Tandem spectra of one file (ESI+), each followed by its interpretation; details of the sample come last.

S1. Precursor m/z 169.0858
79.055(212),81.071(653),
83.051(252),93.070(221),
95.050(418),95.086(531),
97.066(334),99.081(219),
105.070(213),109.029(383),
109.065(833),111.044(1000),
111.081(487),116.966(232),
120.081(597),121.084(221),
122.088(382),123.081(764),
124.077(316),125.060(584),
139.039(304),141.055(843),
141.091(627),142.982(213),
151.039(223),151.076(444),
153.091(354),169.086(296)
Level 4: C9H12O3 | [M+H]+. Retention 44 s.
Fragment ions: m/z 79.055 C6H7+ (C3H6O3 lost) | m/z 81.071 C6H9+ (C3H4O3 lost) | m/z 93.070 C7H9+ (C2H4O3 lost) | m/z 95.050 C6H7O+ (C3H6O2 lost) | m/z 95.086 C7H11+ (C2H2O3 lost) | m/z 99.081 C6H11O+ (C3H2O2 lost) | m/z 105.070 C8H9+ (CH2O2 + H2O lost) | m/z 109.029 C6H5O2+ (C3H8O lost) | m/z 109.065 C7H9O+ (C2H4O2 lost) | m/z 111.044 C6H7O2+ (C3H6O lost) | m/z 111.081 C7H11O+ (C2H2O2 lost) | m/z 123.081 C8H11O+ (CH2O2 lost) | m/z 125.060 C7H9O2+ (C2H4O lost) | m/z 139.039 C7H7O3+ (C2H6 lost) | m/z 141.055 C7H9O3+ (C2H4 lost) | m/z 141.091 C8H13O2+ (CO lost) | m/z 151.076 C9H11O2+ (H2O lost) | m/z 169.086 C9H13O3+ precursor

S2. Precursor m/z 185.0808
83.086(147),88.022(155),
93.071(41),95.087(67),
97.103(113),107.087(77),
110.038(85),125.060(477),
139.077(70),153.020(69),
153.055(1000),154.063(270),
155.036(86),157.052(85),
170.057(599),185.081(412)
Likely formula C9H12O4 ([M+H]+, ion C9H13O4+). Class: Phenols. Retention 3 s.
Fragment ions: m/z 83.086 C6H11+ | m/z 125.060 C7H9O2+ (C2H4O2 lost) | m/z 153.055 C8H9O3+ (CH4O lost) | m/z 154.063 C8H10O3+• | m/z 170.057 C8H10O4+• | m/z 185.081 C9H13O4+ precursor

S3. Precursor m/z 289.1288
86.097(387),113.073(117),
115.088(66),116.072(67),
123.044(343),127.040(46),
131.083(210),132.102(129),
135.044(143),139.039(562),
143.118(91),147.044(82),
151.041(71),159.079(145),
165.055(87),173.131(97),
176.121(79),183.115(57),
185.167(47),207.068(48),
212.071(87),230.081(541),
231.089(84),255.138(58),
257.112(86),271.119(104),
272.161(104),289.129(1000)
Ion formula C14H17N4O3+; adduct and structure open. Retention 42 s.
Fragment ions: m/z 86.097 C5H12N+ | m/z 123.044 C7H7O2+ | m/z 135.044 C8H7O2+ | m/z 139.039 C7H7O3+ | m/z 147.044 C9H7O2+ | m/z 159.079 C9H9N3+• | m/z 165.055 C9H9O3+ | m/z 176.121 C12H16O+• | m/z 212.071 C13H10NO2+ (CH7N3O lost) | m/z 230.081 C13H12NO3+ (CH5N3 lost) | m/z 271.119 C14H15N4O2+ (H2O lost) | m/z 289.129 C14H17N4O3+ precursor

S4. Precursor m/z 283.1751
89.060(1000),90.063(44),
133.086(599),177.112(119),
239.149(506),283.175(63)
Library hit: Hexaethylene glycol; C12H26O7; [M+H]+; OCCOCCOCCOCCOCCOCCO. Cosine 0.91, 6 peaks. Retention 65 s.
Fragment ions: m/z 89.060 C4H9O2+ from *CCOCCO | m/z 133.086 C6H13O3+ from *CCOCCOCCO | m/z 177.112 C8H17O4+ from *CCOCCOCCOCCO | m/z 239.149 C10H23O6+ (C2H4O lost) | m/z 283.175 C12H27O7+ precursor

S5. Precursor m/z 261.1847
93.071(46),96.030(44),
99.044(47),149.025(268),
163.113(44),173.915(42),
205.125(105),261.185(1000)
Unassigned. Retention 4 s.

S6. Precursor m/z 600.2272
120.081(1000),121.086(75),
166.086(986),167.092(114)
No annotation. Retention 36 s.

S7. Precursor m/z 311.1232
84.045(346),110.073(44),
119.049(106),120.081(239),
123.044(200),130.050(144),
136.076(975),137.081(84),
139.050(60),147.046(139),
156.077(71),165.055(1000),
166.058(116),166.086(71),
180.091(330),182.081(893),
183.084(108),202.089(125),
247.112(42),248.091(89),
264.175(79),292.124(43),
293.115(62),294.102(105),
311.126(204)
C14H18N2O6, [M+H]+: Glutamyltyrosine or an isomer (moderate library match). C(=O)(O)C(Cc1ccc(O)cc1)N=C(O)CCC(N)C(=O)O The isomer alpha-Glutamyl-Tyrosine (NC(CCC(=O)O)C(=O)NC(Cc1ccc(O)cc1)C(=O)O) fits about as well. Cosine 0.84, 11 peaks. Retention 36 s.
Fragment ions: m/z 84.045 C4H6NO+ | m/z 119.049 C8H7O+ | m/z 123.044 C7H7O2+ | m/z 130.050 C5H8NO3+ | m/z 136.076 C8H10NO+ | m/z 165.055 C9H9O3+ | m/z 182.081 C9H12NO3+ | m/z 248.091 C13H14NO4+ (CH5NO2 lost) | m/z 311.126 C14H19N2O6+ precursor

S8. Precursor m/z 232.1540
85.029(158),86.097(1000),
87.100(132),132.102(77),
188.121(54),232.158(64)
Ion formula C11H22NO4+; adduct and structure open. Class: Carboxylic acids and derivatives. Retention 48 s.
Fragment ions: m/z 85.029 C4H5O2+ | m/z 86.097 C5H12N+ | m/z 132.102 C6H14NO2+

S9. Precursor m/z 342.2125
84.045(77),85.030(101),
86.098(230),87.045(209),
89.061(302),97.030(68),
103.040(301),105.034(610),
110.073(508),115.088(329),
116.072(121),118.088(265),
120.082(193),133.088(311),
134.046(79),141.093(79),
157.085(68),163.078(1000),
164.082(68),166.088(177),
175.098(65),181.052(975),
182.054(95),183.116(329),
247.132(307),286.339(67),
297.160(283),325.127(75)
No confident match or formula. Retention 43 s.

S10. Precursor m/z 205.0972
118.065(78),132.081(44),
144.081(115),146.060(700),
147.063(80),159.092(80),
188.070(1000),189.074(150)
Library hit: Tryptophan; C11H12N2O2; [M+H]+; NC(Cc1c[nH]c2ccccc12)C(=O)O. The isomer O=C(O)CNCc1c[nH]c2ccccc12 fits about as well. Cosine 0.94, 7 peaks. Retention 52 s.
Fragment ions: m/z 118.065 C8H8N+ (C3H5NO2 lost) | m/z 132.081 C9H10N+ (C2H3NO2 lost) | m/z 144.081 C10H10N+ (CH3NO2 lost) | m/z 146.060 C9H8NO+ (C2H5NO lost) | m/z 159.092 C10H11N2+ (CH2O2 lost) | m/z 188.070 C11H10NO2+ (NH3 lost)

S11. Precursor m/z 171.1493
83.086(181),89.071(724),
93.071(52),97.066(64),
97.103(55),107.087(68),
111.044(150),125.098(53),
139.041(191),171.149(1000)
Likely formula C9H18N2O ([M+H]+, ion C9H19N2O+). Retention 3 s.
Fragment ions: m/z 83.086 C6H11+ (C3H8N2O lost) | m/z 89.071 C3H9N2O+ (C6H10 lost) | m/z 171.149 C9H19N2O+ precursor
Structure candidates for C9H18N2O [M+H]+, most likely first: 3-Cyclohexyl-1,1-dimethylurea, CN(C)C(=O)NC1CCCCC1 25% | 1-Cyclohexyl-3-ethylurea, CCNC(=O)NC1CCCCC1 5% | not listed 70%

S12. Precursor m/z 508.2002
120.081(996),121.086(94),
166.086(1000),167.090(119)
No confident match or formula. Retention 35 s.

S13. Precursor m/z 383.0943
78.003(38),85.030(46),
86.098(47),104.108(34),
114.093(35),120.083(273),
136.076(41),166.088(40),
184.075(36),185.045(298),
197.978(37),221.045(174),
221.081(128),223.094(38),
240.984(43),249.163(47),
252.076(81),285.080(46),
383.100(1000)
Not annotated. Retention 59 s.

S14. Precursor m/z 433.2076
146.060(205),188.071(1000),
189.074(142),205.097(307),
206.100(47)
Likely formula C21H28N4O6 ([M+H]+, ion C21H29N4O6+). Retention 61 s.
Fragment ions: m/z 146.060 C9H8NO+ | m/z 188.071 C11H10NO2+ | m/z 205.097 C11H13N2O2+

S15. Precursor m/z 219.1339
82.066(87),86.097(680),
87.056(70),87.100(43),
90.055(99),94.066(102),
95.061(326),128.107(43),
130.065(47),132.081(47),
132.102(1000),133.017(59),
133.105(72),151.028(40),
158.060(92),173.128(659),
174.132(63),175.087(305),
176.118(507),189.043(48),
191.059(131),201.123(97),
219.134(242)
[M+H]+ of C9H18N2O4. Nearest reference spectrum Serylleucine, CC(C)CC(NC(=O)C(N)CO)C(=O)O; the fit is partial, so an isomer is as likely. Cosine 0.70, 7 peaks. Retention 37 s.
Fragment ions: m/z 86.097 C5H12N+ | m/z 87.056 C3H7N2O+ | m/z 132.102 C6H14NO2+ (C3H5NO2 lost) | m/z 173.128 C8H17N2O2+ (CH2O2 lost) | m/z 201.123 C9H17N2O3+ (H2O lost) | m/z 219.134 C9H19N2O4+ precursor

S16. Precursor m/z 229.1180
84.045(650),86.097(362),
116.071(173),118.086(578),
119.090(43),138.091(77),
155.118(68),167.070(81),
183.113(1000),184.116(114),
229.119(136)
Level 3: C10H16N2O4 | [M+H]+ | Pyroglutamylvaline or isomer | CC(C)C(NC(=O)C1CCC(=O)N1)C(=O)O. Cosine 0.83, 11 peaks. Retention 54 s.
Fragment ions: m/z 84.045 C4H6NO+ | m/z 86.097 C5H12N+ | m/z 116.071 C5H10NO2+ | m/z 118.086 C5H12NO2+ | m/z 138.091 C8H12NO+ (C2H5NO3 lost) | m/z 155.118 C8H15N2O+ (C2H2O3 lost) | m/z 183.113 C9H15N2O2+ (CH2O2 lost) | m/z 229.119 C10H17N2O4+ precursor

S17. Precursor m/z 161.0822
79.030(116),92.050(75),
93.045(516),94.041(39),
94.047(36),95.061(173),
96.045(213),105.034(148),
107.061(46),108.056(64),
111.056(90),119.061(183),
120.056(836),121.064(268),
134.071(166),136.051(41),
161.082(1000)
Ion formula C8H9N4+; adduct and structure open. Retention 8 s.
Fragment ions: m/z 79.030 C4H3N2+ (C4H6N2 lost) | m/z 92.050 C6H6N+ (C2H3N3 lost) | m/z 93.045 C5H5N2+ (C3H4N2 lost) | m/z 94.041 C4H4N3+ (C4H5N lost) | m/z 95.061 C5H7N2+ (C3H2N2 lost) | m/z 107.061 C6H7N2+ (C2H2N2 lost) | m/z 108.056 C5H6N3+ (C3H3N lost) | m/z 119.061 C7H7N2+ (CH2N2 lost) | m/z 120.056 C6H6N3+ (C2H3N lost) | m/z 121.064 C6H7N3+• | m/z 134.071 C7H8N3+ (HCN lost) | m/z 161.082 C8H9N4+ precursor

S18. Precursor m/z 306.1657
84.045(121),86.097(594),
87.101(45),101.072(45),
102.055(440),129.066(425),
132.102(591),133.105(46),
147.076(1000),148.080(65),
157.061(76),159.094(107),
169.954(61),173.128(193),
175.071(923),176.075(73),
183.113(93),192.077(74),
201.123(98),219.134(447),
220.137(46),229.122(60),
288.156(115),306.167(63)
Likely formula C12H23N3O6 ([M+H]+, ion C12H24N3O6+). Retention 35 s.
Fragment ions: m/z 84.045 C4H6NO+ | m/z 86.097 C5H12N+ | m/z 102.055 C4H8NO2+ | m/z 129.066 C5H9N2O2+ | m/z 132.102 C6H14NO2+ | m/z 147.076 C5H11N2O3+ | m/z 157.061 C6H9N2O3+ | m/z 173.128 C8H17N2O2+ | m/z 175.071 C6H11N2O4+ | m/z 183.113 C9H15N2O2+ | m/z 192.077 C9H10N3O2+ | m/z 201.123 C9H17N2O3+ | m/z 219.134 C9H19N2O4+ (C3H5NO2 lost) | m/z 288.156 C12H22N3O5+ (H2O lost) | m/z 306.167 C12H24N3O6+ precursor
Structure candidates for C12H23N3O6 [M+H]+, most likely first: Ser-Ser-Leu, CC(C)CC(NC(=O)C(CO)NC(=O)C(N)CO)C(=O)O 49% | Ser-Ser-Ile, CCC(C)C(NC(=O)C(CO)NC(=O)C(N)CO)C(=O)O 10% | not listed 41%

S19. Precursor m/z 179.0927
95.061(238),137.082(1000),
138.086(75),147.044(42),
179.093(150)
Ion formula C8H11N4O+; adduct and structure open. Retention 3 s.
Fragment ions: m/z 95.061 C5H7N2+ (C3H4N2O lost) | m/z 137.082 C6H9N4+ (C2H2O lost) | m/z 179.093 C8H11N4O+ precursor

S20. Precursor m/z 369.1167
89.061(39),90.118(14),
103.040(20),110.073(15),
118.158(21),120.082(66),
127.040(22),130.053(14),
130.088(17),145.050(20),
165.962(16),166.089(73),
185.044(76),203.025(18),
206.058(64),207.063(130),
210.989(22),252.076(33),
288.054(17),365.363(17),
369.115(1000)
No annotation. Retention 49 s.

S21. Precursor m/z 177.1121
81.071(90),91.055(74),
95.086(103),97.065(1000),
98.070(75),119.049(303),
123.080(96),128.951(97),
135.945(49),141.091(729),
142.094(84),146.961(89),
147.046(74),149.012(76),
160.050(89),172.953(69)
Likely formula C8H16O4 ([M+H]+, ion C8H17O4+). Retention 41 s.
Fragment ions: m/z 91.055 C7H7+ (CH10O4 lost) | m/z 95.086 C7H11+ (CH6O4 lost) | m/z 97.065 C6H9O+ (C2H8O3 lost) | m/z 123.080 C8H11O+ (3 H2O lost) | m/z 141.091 C8H13O2+ (2 H2O lost)
Structure candidates for C8H16O4 [M+H]+, most likely first: CC(O)C1(O)CCC(O)OC1C (in silico) 18% | 2,3-Dihydropyrenophorolic acid, CC(O)CCC(O)CCC(=O)O 4% | not listed 78%

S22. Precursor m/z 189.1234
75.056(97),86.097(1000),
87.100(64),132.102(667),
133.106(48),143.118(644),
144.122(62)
Likely formula C8H16N2O3 ([M+H]+, ion C8H17N2O3+). Class: Carboxylic acids and derivatives. Retention 37 s.
Fragment ions: m/z 75.056 C2H7N2O+ | m/z 86.097 C5H12N+ | m/z 132.102 C6H14NO2+ (C2H3NO lost) | m/z 143.118 C7H15N2O+ (CH2O2 lost)
Structure candidates for C8H16N2O3 [M+H]+, most likely first: Gly-Ile, CCC(C)C(NC(=O)CN)C(=O)O 15% | Gly-Leu, CC(C)CC(NC(=O)CN)C(=O)O 12% | not listed 73%

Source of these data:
Organism: Homo sapiens
Mass spectrometer: Q Exactive
Preparation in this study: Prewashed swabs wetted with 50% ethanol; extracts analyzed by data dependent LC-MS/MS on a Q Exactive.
Extract: 50% ethanol swab
Material: skin and surface swab
Title: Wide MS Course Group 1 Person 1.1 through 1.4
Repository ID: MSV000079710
